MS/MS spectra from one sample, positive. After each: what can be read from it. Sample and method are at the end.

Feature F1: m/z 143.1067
81.0726 → 47, 82.0744 → 73, 82.9499 → 58, 83.0874 → 80 C6H11+, 85.0636 → 82 C5H9O+, 97.0499 → 58
97.1026 → 200 C7H13+, 98.1103 → 49, 107.0844 → 51 C8H11+, 124.9611 → 53, 125.0961 → 999 C8H13O+, 125.9850 → 56
126.0945 → 56, 143.1073 → 717 precursor
Call: Ion C8H15O2+, likely [M+H]+ of C8H14O2; structure open. (p = 0.95). Observed at 202 s.
Candidates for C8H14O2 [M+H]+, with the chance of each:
  CCCC1CCCC(=O)O1 0.20
  gamma-Octanolactone, CCCCC1CCC(=O)O1 0.12
  none of these 0.68

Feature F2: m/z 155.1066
85.0274 → 313 C4H5O2+, 93.0686 → 161 C7H9+, 95.0854 → 247 C7H11+, 108.9158 → 151, 109.0655 → 131 C7H9O+, 109.1008 → 252 C8H13+
111.0964 → 161, 113.0613 → 136 C6H9O2+, 119.0848 → 383 C9H11+, 127.1171 → 126, 137.0777 → 96, 137.0974 → 399 C9H13O+
145.0502 → 182, 155.1059 → 999 precursor
Call: The ion is C9H15O2+. (p = 1.00). Observed at 226 s.

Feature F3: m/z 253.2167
97.1018 → 280 C7H13+, 107.0840 → 135 C8H11+, 109.1022 → 246 C8H13+, 111.1151 → 191 C8H15+, 112.1208 → 140, 113.0955 → 143 C7H13O+
133.1031 → 194 C10H13+, 137.1314 → 152 C10H17+, 139.1128 → 144 C9H15O+, 161.1299 → 182, 217.1939 → 606 C16H25+, 235.2057 → 999 C16H27O+
236.2083 → 313, 253.2148 → 338 precursor
Call: The ion is C16H29O2+. (p = 0.99). Observed at 348 s.

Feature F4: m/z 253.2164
83.0862 → 375 C6H11+, 85.1013 → 250 C6H13+, 97.1008 → 460 C7H13+, 111.1187 → 364 C8H15+, 137.1314 → 310 C10H17+, 143.1086 → 335 C8H15O2+
153.1281 → 221 C10H17O+, 191.1790 → 228 C14H23+, 193.1987 → 264, 217.1956 → 532 C16H25+, 235.2045 → 999 C16H27O+, 236.2076 → 360
237.2170 → 268, 253.2152 → 646 precursor
Call: The ion is C16H29O2+. (p = 0.99). Observed at 343 s.

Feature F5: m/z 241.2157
85.1014 → 492 C6H13+, 109.1028 → 573 C8H13+, 129.0897 → 397 C7H13O2+, 135.1167 → 507, 139.1136 → 617 C9H15O+, 143.1068 → 323 C8H15O2+
149.1339 → 521, 153.1284 → 338 C10H17O+, 163.1457 → 323, 171.1363 → 573 C10H19O2+, 205.1943 → 999 C15H25+, 223.2033 → 999 C15H27O+
224.2081 → 367, 241.2191 → 419 precursor
Call: The ion is C15H29O2+. (p = 0.97). Observed at 412 s.

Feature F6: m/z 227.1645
93.0712 → 160 C7H9+, 95.0844 → 100 C7H11+, 109.1016 → 472 C8H13+, 123.0808 → 234 C8H11O+, 127.1119 → 999 C8H15O+, 128.1152 → 228
149.1331 → 134 C11H17+, 151.1114 → 198 C10H15O+, 169.1227 → 273 C10H17O2+, 191.1419 → 144 C13H19O+, 209.1213 → 145, 209.1531 → 870 C13H21O2+
210.1563 → 162, 227.1644 → 981 precursor
Call: The ion is C13H23O3+. (p = 1.00). Observed at 178 s.

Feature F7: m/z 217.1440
97.1016 → 64 C7H13+, 107.0853 → 40 C8H11+, 109.0993 → 11, 125.0961 → 148 C8H13O+, 126.0997 → 19, 135.0810 → 54 C9H11O+
143.1074 → 10 C8H15O2+, 153.0913 → 82 C9H13O2+, 154.0944 → 15, 171.1026 → 32 C9H15O3+, 171.1375 → 56 C10H19O2+, 189.1124 → 76 C9H17O4+
199.1337 → 65 C11H19O3+, 217.1438 → 999 precursor
Call: The ion is C11H21O4+. (p = 1.00). Observed at 258 s.

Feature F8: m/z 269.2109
85.0996 → 184 C6H13+, 97.0602 → 198, 121.1002 → 456 C9H13+, 130.0996 → 207, 135.1188 → 290 C10H15+, 143.1118 → 180
155.1440 → 359 C10H19O+, 156.1455 → 318, 173.1437 → 184, 205.1952 → 999 C15H25+, 206.1999 → 258, 215.1776 → 387 C16H23+
233.1895 → 465 C16H25O+, 251.2004 → 235 C16H27O2+
Call: The ion is C16H29O3+. (p = 0.97). Observed at 360 s.

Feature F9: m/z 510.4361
133.0862 → 326, 177.1109 → 137, 223.1166 → 82 C9H19O6+, 283.1759 → 365 C12H27O7+, 299.2910 → 276, 300.3106 → 87
427.3403 → 484, 428.3447 → 338, 429.3473 → 96, 455.3133 → 87, 493.4079 → 999 C27H57O7+, 494.4125 → 303
508.3757 → 82, 510.4388 → 408 precursor
Call: The ion is C27H60NO7+. This ion alone may not settle the call. (p = 0.96). Observed at 459 s.

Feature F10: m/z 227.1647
99.0429 → 191 C5H7O2+, 99.0825 → 201, 107.0852 → 175 C8H11+, 109.1015 → 437 C8H13+, 110.1064 → 122, 127.0750 → 169 C7H11O2+
127.1120 → 670 C8H15O+, 135.0801 → 114, 151.1118 → 234 C10H15O+, 167.1418 → 152 C11H19O+, 191.1418 → 307 C13H19O+, 209.1535 → 751 C13H21O2+
210.1592 → 146, 227.1652 → 999 precursor
Call: The ion is C13H23O3+. (p = 1.00). Observed at 175 s.

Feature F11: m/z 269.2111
95.0845 → 242 C7H11+, 97.0636 → 326 C6H9O+, 97.1030 → 336 C7H13+, 123.1180 → 178 C9H15+, 135.1160 → 272 C10H15+, 155.1435 → 999 C10H19O+
156.1503 → 203, 205.1958 → 579 C15H25+, 206.1956 → 242, 231.1571 → 183, 233.1935 → 198, 235.2077 → 267
251.2334 → 302, 269.2135 → 262 precursor
Call: The ion is C16H29O3+. (p = 0.94). Observed at 358 s.

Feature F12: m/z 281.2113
103.0408 → 85 C4H7O3+, 109.1020 → 219 C8H13+, 123.1156 → 170 C9H15+, 125.0604 → 90 C7H9O2+, 137.1333 → 87 C10H17+, 149.1299 → 140
167.1071 → 99 C10H15O2+, 183.1018 → 150 C10H15O3+, 199.1334 → 193 C11H19O3+, 207.1354 → 99, 228.1508 → 92, 263.2015 → 999 C17H27O2+
270.1113 → 90, 281.2105 → 394 precursor
Call: The ion is C17H29O3+. (p = 0.96). Observed at 340 s.

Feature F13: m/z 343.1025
127.0391 → 38, 140.0472 → 67, 155.0740 → 40, 181.0493 → 999 C9H9O4+, 182.0530 → 139, 185.1644 → 32
199.0616 → 102 C9H11O5+, 213.1613 → 49, 325.0932 → 108 C15H17O8+, 341.1568 → 32, 343.1043 → 65 precursor
Call: The ion is C15H19O9+. (p = 1.00). Observed at 172 s.

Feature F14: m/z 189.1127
97.1018 → 84 C7H13+, 98.1006 → 7, 101.0934 → 9, 107.0857 → 30 C8H11+, 125.0966 → 221 C8H13O+, 126.1012 → 28
135.0807 → 28 C9H11O+, 143.1058 → 39 C8H15O2+, 153.0905 → 18 C9H13O2+, 171.1019 → 134 C9H15O3+, 172.1066 → 19, 189.1124 → 999 precursor
Call: [M+H]+ of Azelaic acid (C9H16O4); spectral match. O=C(O)CCCCCCCC(=O)O. Observed at 186 s.

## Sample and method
Organism or sample type: Homo sapiens
Mass spectrometer: maXis
This injection: material: skin swab, armpit; clinical group: healthy; method: reverse phase C18, positive ESI, Maxis Impact II; time: Week 8
Title: Lululemon clothes study
Tags: clothes, beauty
Repository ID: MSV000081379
